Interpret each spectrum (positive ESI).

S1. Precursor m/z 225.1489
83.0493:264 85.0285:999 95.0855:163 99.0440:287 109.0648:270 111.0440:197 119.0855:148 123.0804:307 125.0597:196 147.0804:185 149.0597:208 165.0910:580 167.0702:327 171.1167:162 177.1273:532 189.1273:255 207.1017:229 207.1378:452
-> Composition C13H21O3+; not identified further. tR 4.8 min.
Peak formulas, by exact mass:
  83.0493 = C5H7O+
  85.0285 = C4H5O2+
  95.0855 = C7H11+
  99.0440 = C5H7O2+
  109.0648 = C7H9O+
  111.0440 = C6H7O2+
  119.0855 = C9H11+
  125.0597 = C7H9O2+
  147.0804 = C10H11O+ (loss of C3H10O2)
  167.0702 = C9H11O3+ (loss of C4H10)
  171.1167 = C13H15+ (loss of 3 H2O)
  177.1273 = C12H17O+ (loss of CH4O2)
  189.1273 = C13H17O+ (loss of 2 H2O)
  207.1378 = C13H19O2+ (loss of H2O)

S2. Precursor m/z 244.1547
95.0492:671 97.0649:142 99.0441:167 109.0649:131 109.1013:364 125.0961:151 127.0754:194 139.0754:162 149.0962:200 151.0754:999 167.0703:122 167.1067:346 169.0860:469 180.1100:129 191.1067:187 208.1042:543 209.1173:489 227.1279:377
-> C12H22NO4+; most likely C12H18O4 as [M+NH4]+. No structure assigned. tR 4.7 min.
Peak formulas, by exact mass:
  95.0492 = C6H7O+
  97.0649 = C6H9O+
  99.0441 = C5H7O2+
  109.0649 = C7H9O+
  109.1013 = C8H13+
  139.0754 = C8H11O2+
  151.0754 = C9H11O2+ (loss of C3H11NO2)
  167.0703 = C9H11O3+ (loss of C3H11NO)
  167.1067 = C10H15O2+ (loss of C2H7NO2)
  169.0860 = C9H13O3+ (loss of C3H9NO)
  191.1067 = C12H15O2+ (loss of 2 H2O + NH3)
  209.1173 = C12H17O3+ (loss of H2O + NH3)
  227.1279 = C12H19O4+ (loss of NH3)

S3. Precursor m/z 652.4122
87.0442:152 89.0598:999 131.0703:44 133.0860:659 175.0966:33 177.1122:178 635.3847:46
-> [M+NH4]+ of C28H58O15. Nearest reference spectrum HO-PEG14-OH, OCCOCCOCCOCCOCCOCCOCCOCCOCCOCCOCCOCCOCCOCCO; the fit is partial, so an isomer is as likely. tR 4.8 min.
Peak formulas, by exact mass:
  87.0442 = C4H7O2+
  89.0598 = C4H9O2+
  131.0703 = C6H11O3+
  175.0966 = C8H15O4+
  177.1122 = C8H17O4+

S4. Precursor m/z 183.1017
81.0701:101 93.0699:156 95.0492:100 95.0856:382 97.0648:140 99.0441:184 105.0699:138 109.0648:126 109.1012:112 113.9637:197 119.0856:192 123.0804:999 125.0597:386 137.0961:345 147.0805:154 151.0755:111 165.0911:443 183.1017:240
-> Composition C10H15O3+; not identified further. tR 4.8 min.
Peak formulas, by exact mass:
  81.0701 = C6H9+
  93.0699 = C7H9+ (loss of C3H6O3)
  95.0492 = C6H7O+ (loss of C4H8O2)
  95.0856 = C7H11+ (loss of C3H4O3)
  97.0648 = C6H9O+ (loss of C4H6O2)
  99.0441 = C5H7O2+ (loss of C5H8O)
  105.0699 = C8H9+ (loss of C2H6O3)
  109.0648 = C7H9O+ (loss of C3H6O2)
  109.1012 = C8H13+ (loss of C2H2O3)
  119.0856 = C9H11+ (loss of CH2O2 + H2O)
  125.0597 = C7H9O2+ (loss of C3H6O)
  137.0961 = C9H13O+ (loss of CH2O2)
  147.0805 = C10H11O+ (loss of 2 H2O)
  151.0755 = C9H11O2+ (loss of CH4O)
  183.1017 = precursor

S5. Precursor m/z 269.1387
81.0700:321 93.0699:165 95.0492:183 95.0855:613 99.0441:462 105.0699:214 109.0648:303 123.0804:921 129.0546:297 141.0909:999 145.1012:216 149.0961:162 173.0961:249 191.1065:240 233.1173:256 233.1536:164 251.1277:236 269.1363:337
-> Composition C14H21O5+; not identified further. tR 4.8 min.
Peak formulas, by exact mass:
  81.0700 = C6H9+
  93.0699 = C7H9+
  95.0492 = C6H7O+
  95.0855 = C7H11+
  99.0441 = C5H7O2+
  105.0699 = C8H9+
  109.0648 = C7H9O+
  129.0546 = C6H9O3+
  141.0909 = C8H13O2+
  173.0961 = C12H13O+ (loss of C2H8O4)
  191.1065 = C12H15O2+ (loss of C2H6O3)
  233.1173 = C14H17O3+ (loss of 2 H2O)
  251.1277 = C14H19O4+ (loss of H2O)
  269.1363 = precursor

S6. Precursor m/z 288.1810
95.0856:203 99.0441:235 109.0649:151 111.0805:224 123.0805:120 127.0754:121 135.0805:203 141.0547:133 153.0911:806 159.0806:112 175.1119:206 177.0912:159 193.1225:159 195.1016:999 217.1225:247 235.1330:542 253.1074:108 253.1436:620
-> Composition C14H26NO5+; not identified further. tR 4.8 min.
Peak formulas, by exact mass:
  95.0856 = C7H11+
  99.0441 = C5H7O2+
  109.0649 = C7H9O+
  111.0805 = C7H11O+
  141.0547 = C7H9O3+
  153.0911 = C9H13O2+
  159.0806 = C11H11O+
  175.1119 = C12H15O+
  177.0912 = C11H13O2+
  193.1225 = C12H17O2+ (loss of C2H9NO3)
  195.1016 = C11H15O3+ (loss of C3H11NO2)
  217.1225 = C14H17O2+ (loss of H9NO3)
  235.1330 = C14H19O3+ (loss of 2 H2O + NH3)
  253.1436 = C14H21O4+ (loss of H2O + NH3)

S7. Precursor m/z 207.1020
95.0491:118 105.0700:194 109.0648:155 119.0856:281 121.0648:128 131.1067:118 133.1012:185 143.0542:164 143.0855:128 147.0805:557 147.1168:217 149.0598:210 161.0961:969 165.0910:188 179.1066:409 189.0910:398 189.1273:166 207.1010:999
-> Composition C12H15O3+; not identified further. Co-elutes with S1, which gives this ion as a fragment: possibly formed in the source. tR 4.7 min.
Peak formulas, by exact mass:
  95.0491 = C6H7O+
  105.0700 = C8H9+
  109.0648 = C7H9O+ (loss of C5H6O2)
  119.0856 = C9H11+ (loss of C3H4O3)
  121.0648 = C8H9O+ (loss of C4H6O2)
  143.0855 = C11H11+ (loss of CH2O2 + H2O)
  147.0805 = C10H11O+ (loss of C2H4O2)
  149.0598 = C9H9O2+ (loss of C3H6O)
  161.0961 = C11H13O+ (loss of CH2O2)
  179.1066 = C11H15O2+ (loss of CO)
  189.0910 = C12H13O2+ (loss of H2O)
  207.1010 = precursor

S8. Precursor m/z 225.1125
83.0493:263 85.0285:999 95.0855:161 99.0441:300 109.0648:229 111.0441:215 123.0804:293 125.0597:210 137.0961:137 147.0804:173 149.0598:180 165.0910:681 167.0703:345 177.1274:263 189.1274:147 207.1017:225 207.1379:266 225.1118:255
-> Composition C12H17O4+; not identified further. tR 4.8 min.
Peak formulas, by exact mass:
  83.0493 = C5H7O+
  85.0285 = C4H5O2+
  95.0855 = C7H11+
  99.0441 = C5H7O2+
  109.0648 = C7H9O+
  111.0441 = C6H7O2+
  125.0597 = C7H9O2+
  137.0961 = C9H13O+ (loss of C3H4O3)
  147.0804 = C10H11O+ (loss of C2H6O3)
  149.0598 = C9H9O2+ (loss of C3H8O2)
  167.0703 = C9H11O3+ (loss of C3H6O)
  207.1017 = C12H15O3+ (loss of H2O)
  225.1118 = precursor

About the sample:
Instrument: Q Exactive
Sample: run type: blank
Dataset: DOM - Patagonia Fjord
Repository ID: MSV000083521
